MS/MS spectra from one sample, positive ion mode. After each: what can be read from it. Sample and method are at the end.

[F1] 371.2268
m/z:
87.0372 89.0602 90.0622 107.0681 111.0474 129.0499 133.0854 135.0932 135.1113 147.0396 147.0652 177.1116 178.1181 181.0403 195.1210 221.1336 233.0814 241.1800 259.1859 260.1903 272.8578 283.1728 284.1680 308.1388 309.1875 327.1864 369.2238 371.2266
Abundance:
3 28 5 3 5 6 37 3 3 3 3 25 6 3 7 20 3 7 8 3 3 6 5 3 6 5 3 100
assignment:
- [C4H9O2+] - - - - [C6H13O3+] - - - [C6H11O4+] [C8H17O4+] - - [C8H19O5+] - - [C14H25O3+] - - - [C12H27O7+ loss of C4H8O2] - - - - - -
What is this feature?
The ion is C16H35O9+. Elutes at 2.5 min.

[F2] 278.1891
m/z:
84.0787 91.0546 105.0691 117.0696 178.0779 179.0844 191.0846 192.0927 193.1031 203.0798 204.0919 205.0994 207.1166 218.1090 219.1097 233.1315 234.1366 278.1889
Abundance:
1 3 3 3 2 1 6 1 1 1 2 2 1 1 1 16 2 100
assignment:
- [C7H7+] [C8H9+] [C9H9+] - [C14H11+ loss of C6H13N] [C15H11+ loss of C5H13N] - - - - [C16H13+ loss of C4H11N] [C16H15+ loss of C4H9N] - - [C18H17+ loss of C2H7N] - [precursor]
Annotation?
The ion is C20H24N+. Likely class: Dibenzocycloheptenes. Elutes at 4.1 min.

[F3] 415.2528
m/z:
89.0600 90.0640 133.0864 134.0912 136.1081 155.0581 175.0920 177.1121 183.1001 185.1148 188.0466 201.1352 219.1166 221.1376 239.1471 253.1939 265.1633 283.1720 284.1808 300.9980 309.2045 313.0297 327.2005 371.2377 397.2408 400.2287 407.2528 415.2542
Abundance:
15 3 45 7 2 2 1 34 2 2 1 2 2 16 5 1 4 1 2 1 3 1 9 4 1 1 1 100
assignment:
[C4H9O2+] - [C6H13O3+] - - - - [C8H17O4+] - - - - - [C10H21O5+] [C10H23O6+] - [C12H25O6+] - - - - - [C14H31O8+ loss of C4H8O2] - [C18H37O9+ loss of H2O] - - [precursor]
Identity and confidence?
Formula C18H38O10, ion [M+H]+. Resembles Nonaethylene glycol (OCCOCCOCCOCCOCCOCCOCCOCCOCCO) but not peak for peak; possibly an isomer. (Organic oxygen compounds / Organooxygen compounds). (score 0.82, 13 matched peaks). Elutes at 2.6 min.

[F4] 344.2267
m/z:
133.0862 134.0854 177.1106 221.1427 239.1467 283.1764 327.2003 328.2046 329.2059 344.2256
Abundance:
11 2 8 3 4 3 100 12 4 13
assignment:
[C6H13O3+ (piece *CCOCCOCCO)] - [C8H17O4+ (piece *CCOCCOCCOCCO)] - - - [C14H31O8+ loss of NH3] - - [precursor]
Annotation?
heptaethylene glycol, OCCOCCOCCOCCOCCOCCOCCO; C14H30O8, [M+NH4]+. No standard was run. Likely class: Organooxygen compounds. Elutes at 2.3 min.
Chance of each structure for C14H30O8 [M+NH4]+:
- heptaethylene glycol, OCCOCCOCCOCCOCCOCCOCCO (0.97)
- none of these (0.03)

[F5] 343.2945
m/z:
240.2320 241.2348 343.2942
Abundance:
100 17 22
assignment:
[C15H30NO+] - [precursor]
Which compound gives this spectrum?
The ion is C19H39N2O3+. Likely class: Carboxylic acids and derivatives. Elutes at 4.7 min.

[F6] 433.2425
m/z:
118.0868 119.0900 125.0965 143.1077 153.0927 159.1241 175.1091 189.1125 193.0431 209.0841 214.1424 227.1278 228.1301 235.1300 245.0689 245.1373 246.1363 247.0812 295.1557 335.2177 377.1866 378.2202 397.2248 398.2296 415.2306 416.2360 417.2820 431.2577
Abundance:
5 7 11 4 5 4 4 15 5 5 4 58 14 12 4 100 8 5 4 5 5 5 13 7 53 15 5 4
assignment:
- - [C8H13O+] [C8H15O2+] - - - [C9H17O4+] - - - [C12H19O4+] - - - [C12H21O5+] - [C10H15O7+] - - - - - - [C21H35O8+ loss of H2O] - - -
Annotation?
Best ion formula, uncertain: C21H37O9+. Elutes at 4.3 min.

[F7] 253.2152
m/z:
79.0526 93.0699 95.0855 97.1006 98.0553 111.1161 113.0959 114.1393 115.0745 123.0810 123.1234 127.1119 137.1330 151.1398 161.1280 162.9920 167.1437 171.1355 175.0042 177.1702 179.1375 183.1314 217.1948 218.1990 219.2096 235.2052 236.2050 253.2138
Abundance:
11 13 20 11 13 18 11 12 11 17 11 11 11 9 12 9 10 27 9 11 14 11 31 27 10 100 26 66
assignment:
- [C7H9+] [C7H11+] [C7H13+] - [C8H15+] [C7H13O+] - [C6H11O2+] [C8H11O+] - [C8H15O+] [C10H17+] - - - [C11H19O+ loss of C5H10O] - - - - - [C16H25+ loss of 2 H2O] - - [C16H27O+ loss of H2O] - [precursor]
Identity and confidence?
The ion is C16H29O2+. Elutes at 6.8 min.

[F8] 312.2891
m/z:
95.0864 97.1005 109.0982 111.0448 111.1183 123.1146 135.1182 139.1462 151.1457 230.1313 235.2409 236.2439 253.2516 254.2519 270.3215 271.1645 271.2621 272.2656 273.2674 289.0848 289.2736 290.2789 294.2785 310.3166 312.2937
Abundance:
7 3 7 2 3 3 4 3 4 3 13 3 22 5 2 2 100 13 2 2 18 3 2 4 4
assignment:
[C7H11+] - - - - - - - - - [C17H31+ loss of C2H7NO2] - [C17H33O+ loss of C2H5NO] - - - [C17H35O2+ loss of C2H3N] - - - - - - - -
What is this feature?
The ion is C19H38NO2+. Elutes at 7.9 min.

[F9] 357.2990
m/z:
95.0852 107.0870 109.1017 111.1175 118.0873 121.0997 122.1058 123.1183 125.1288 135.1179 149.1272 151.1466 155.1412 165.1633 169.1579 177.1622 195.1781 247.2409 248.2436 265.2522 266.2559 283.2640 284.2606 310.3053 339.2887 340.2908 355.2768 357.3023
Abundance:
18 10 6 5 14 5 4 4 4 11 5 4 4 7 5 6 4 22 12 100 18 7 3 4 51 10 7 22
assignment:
[C7H11+] - [C8H13+] [C8H15+] - [C9H13+] - - - [C10H15+] - [C11H19+] - [C12H21+] [C11H21O+] [C13H21+] - [C18H31+] - [C18H33O+ loss of C3H8O3] - [C18H35O2+ loss of C3H6O2] - - [C21H39O3+ loss of H2O] - - [precursor]
Annotation?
Ion C21H41O4+, likely [M+H]+ of C21H40O4; structure open. Likely class: Glycerolipids. Elutes at 7.4 min.

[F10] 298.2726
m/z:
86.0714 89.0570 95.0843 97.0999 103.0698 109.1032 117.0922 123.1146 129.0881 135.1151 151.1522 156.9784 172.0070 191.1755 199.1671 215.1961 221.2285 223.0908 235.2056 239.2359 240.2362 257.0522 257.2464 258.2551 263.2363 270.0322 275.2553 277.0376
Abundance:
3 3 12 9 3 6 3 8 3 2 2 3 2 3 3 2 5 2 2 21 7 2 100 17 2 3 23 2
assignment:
- - [C7H11+] [C7H13+] - - - - - - - - - - - - - - - [C16H31O+ loss of C2H5NO] - - [C16H33O2+ loss of C2H3N] - - - - -
Annotation?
The ion is C18H36NO2+. Elutes at 7.6 min.

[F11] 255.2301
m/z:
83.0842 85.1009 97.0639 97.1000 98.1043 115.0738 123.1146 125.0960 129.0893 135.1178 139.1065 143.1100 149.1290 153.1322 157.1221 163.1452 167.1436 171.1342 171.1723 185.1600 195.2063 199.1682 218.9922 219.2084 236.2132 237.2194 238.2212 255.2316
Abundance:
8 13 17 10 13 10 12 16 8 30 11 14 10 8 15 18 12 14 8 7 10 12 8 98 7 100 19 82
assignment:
[C6H11+] [C6H13+] [C6H9O+] [C7H13+] - - - [C8H13O+] - [C10H15+] - - - - [C9H17O2+ loss of C7H14] - [C11H19O+ loss of C5H12O] - - - - [C12H23O2+ loss of C4H8] - - - [C16H29O+ loss of H2O] - [precursor]
What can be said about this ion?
The ion is C16H31O2+. Likely class: Lactones. Elutes at 6.1 min.
Chance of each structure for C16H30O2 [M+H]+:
- 5-hexadecanolide, CCCCCCCCCCCC1CCCC(=O)O1 (0.18)
- 5-Dodecyldihydro-2(3H)-furanone, CCCCCCCCCCCCC1CCC(=O)O1 (0.05)
- 6-(8-methyldecyl)oxan-2-one, CCC(C)CCCCCCCC1CCCC(=O)O1 (0.03)
- none of these (0.74)

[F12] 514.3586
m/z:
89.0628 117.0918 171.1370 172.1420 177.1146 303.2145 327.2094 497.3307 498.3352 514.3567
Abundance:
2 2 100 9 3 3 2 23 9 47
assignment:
- - [C10H19O2+] - - - - [C24H49O10+ loss of NH3] - [precursor]
Which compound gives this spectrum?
Ion C24H52NO10+, likely [M+NH4]+ of C24H48O10; structure open. Likely class: Fatty Acyls. Elutes at 5.0 min.
Chance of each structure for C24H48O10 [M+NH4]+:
- CCCCCCCC(=O)OCCOCCOCCOCCOCCOCCOCCOCCO (0.42)
- CCCCC(CC)C(=O)OCCOCCOCCOCCOCCOCCOCCOCCO (0.23)
- none of these (0.35)

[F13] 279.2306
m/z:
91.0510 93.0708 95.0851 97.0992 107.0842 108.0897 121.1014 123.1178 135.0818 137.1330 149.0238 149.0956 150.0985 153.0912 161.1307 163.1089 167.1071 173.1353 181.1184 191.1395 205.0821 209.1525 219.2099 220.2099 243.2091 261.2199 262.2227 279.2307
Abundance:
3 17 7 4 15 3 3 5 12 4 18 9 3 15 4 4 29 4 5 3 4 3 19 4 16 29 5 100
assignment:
- [C7H9+] [C7H11+] - [C8H11+] - [C9H13+] [C9H15+] - [C10H17+] - [C10H13O+] - [C9H13O2+] - - [C10H15O2+] - - - - [C13H21O2+ loss of C5H10] [C16H27+ loss of C2H4O2] - [C18H27+ loss of 2 H2O] [C18H29O+ loss of H2O] - [precursor]
Which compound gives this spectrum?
The ion is C18H31O2+. Likely class: Fatty Acyls. Elutes at 6.3 min.

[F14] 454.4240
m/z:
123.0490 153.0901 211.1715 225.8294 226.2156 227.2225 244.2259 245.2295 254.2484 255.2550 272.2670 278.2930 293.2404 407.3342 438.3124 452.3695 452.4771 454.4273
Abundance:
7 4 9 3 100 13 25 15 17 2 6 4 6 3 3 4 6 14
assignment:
- - - - [C14H28NO+] - [C14H30NO2+] - [C16H32NO+] - - - - - - - - [precursor]
What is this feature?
Ion C28H56NO3+, likely [M+H]+ of C28H55NO3; structure open. Likely class: Fatty Acyls. Elutes at 9.2 min.
Chance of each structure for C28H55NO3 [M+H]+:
- CCCCCCCCCCCCCC(=O)OCCNC(=O)CCCCCCCCCCC (in silico) (0.16)
- N-dodecanoyl-N-(2-hydroxyethyl)tetradecanamide, CCCCCCCCCCCCCC(=O)N(CCO)C(=O)CCCCCCCCCCC (0.04)
- none of these (0.80)

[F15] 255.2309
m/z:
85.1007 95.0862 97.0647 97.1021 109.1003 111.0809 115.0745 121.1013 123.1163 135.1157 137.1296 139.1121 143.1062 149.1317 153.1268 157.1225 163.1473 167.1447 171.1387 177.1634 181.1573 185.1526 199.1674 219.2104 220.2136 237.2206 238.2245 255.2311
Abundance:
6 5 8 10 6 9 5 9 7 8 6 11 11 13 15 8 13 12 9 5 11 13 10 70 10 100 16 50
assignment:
[C6H13+] [C7H11+] [C6H9O+] [C7H13+] [C8H13+] [C7H11O+] [C6H11O2+] [C9H13+] [C9H15+] [C10H15+] - [C9H15O+] [C8H15O2+] - [C10H17O+] [C9H17O2+ loss of C7H14] - - [C10H19O2+ loss of C6H12] [C13H21+ loss of C3H10O2] [C12H21O+ loss of C4H10O] [C11H21O2+ loss of C5H10] [C12H23O2+ loss of C4H8] [C16H27+ loss of 2 H2O] - [C16H29O+ loss of H2O] - [precursor]
Annotation?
The ion is C16H31O2+. Elutes at 7.2 min.

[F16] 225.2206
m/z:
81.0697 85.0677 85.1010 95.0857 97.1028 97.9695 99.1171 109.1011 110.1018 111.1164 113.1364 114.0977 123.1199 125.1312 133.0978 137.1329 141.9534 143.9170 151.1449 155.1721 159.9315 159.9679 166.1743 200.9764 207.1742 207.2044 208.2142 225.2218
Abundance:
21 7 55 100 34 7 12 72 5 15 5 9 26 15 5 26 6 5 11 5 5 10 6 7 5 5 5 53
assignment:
[C6H9+] - [C6H13+] [C7H11+] - - [C7H15+] [C8H13+] - [C8H15+] - - - [C9H17+] - [C10H17+ loss of C5H12O] - - - - - - - - - - - [precursor]
Annotation?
The ion is C15H29O+. Elutes at 7.3 min.

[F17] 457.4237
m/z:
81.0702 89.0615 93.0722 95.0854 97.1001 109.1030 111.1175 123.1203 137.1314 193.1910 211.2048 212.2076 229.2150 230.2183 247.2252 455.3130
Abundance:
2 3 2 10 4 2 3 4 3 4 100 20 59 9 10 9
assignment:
- - - [C7H11+] - - - - - - [C14H27O+] - [C14H29O2+] - [C14H31O3+] -
What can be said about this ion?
The ion is C28H57O4+. Elutes at 7.0 min.

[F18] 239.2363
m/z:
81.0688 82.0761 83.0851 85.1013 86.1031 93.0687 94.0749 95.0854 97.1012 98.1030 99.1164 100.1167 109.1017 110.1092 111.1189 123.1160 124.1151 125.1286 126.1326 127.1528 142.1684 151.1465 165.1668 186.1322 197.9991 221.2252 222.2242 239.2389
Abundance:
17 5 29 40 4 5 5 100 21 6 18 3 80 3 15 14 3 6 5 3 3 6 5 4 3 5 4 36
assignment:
[C6H9+] - [C6H11+] [C6H13+] - [C7H9+] - [C7H11+] [C7H13+] - [C7H15+] - [C8H13+] - - [C9H15+] - - - - - [C11H19+ loss of C5H12O] - - - [C16H29+ loss of H2O] - [precursor]
Identity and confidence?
The ion is C16H31O+. Likely class: Fatty Acyls. Elutes at 7.7 min.

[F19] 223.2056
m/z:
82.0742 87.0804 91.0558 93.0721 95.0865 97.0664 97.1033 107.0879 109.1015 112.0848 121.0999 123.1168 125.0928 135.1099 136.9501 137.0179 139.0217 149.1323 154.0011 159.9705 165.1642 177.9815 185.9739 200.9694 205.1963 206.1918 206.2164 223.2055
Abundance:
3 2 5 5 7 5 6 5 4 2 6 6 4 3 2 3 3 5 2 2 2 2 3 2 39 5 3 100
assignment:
- [C5H11O+] - - [C7H11+] - - - [C8H13+] - [C9H13+] [C9H15+] - - - - - [C11H17+ loss of C4H10O] - - [C12H21+ loss of C3H6O] - - - [C15H25+ loss of H2O] - - [precursor]
Annotation?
The ion is C15H27O+. Elutes at 6.9 min.

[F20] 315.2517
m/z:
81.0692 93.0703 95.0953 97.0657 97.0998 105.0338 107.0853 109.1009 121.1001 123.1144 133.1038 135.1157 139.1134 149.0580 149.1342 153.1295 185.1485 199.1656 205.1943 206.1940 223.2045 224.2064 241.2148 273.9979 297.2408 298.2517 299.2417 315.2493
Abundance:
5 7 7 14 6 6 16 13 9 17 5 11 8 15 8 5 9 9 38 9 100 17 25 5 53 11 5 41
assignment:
[C6H9+] [C7H9+] - [C6H9O+] [C7H13+] [C7H5O+] [C8H11+] [C8H13+] [C9H13+] - - [C10H15+] - - - - - - [C15H25+] - [C15H27O+ loss of C3H8O3] - [C15H29O2+ loss of C3H6O2] - [C18H33O3+ loss of H2O] - - [precursor]
What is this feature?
Ion C18H35O4+, likely [M+H]+ of C18H34O4; structure open. Likely class: Glycerolipids. Elutes at 6.4 min.

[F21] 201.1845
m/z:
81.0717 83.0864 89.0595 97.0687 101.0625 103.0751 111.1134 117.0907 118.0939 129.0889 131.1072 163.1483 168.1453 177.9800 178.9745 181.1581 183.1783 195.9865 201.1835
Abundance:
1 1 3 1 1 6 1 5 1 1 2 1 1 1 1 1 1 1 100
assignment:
- [C6H11+] - - - [C5H11O2+ loss of C7H14] - [C6H13O2+ loss of C6H12] - - [C7H15O2+ loss of C5H10] - - - - - - - [precursor]
What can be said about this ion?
Ion C12H25O2+, likely [M+H]+ of C12H24O2; structure open. Likely class: Fatty Acyls. Elutes at 6.3 min.

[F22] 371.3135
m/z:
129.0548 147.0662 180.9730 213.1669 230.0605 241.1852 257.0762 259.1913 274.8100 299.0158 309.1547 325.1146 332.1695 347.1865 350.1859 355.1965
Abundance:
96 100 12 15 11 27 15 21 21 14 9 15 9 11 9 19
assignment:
[C6H9O3+] [C6H11O4+] - - - - - [C14H27O4+] - - - - - - - -
Identity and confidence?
The ion is C22H43O4+. Elutes at 1.3 min.

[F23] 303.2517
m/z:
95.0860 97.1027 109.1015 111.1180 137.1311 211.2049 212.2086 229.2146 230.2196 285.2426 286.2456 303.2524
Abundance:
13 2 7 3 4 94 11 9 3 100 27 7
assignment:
[C7H11+] - [C8H13+] [C8H15+] [C10H17+] [C14H27O+ loss of C3H8O3] - [C14H29O2+ loss of C3H6O2] - [C17H33O3+ loss of H2O] - [precursor]
Best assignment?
Lipid MG 14:0 (C17H34O4, [M+H]+), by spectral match. Belongs to monoacylglycerol. Elutes at 6.6 min.

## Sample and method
Organism or sample type: Homo sapiens
Acquired on: maXis
Preparation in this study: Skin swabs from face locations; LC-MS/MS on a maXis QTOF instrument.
Treatment: Colgate facial cleanser
Time: day 14, 88 hours after use
Material: facial skin swab
Title: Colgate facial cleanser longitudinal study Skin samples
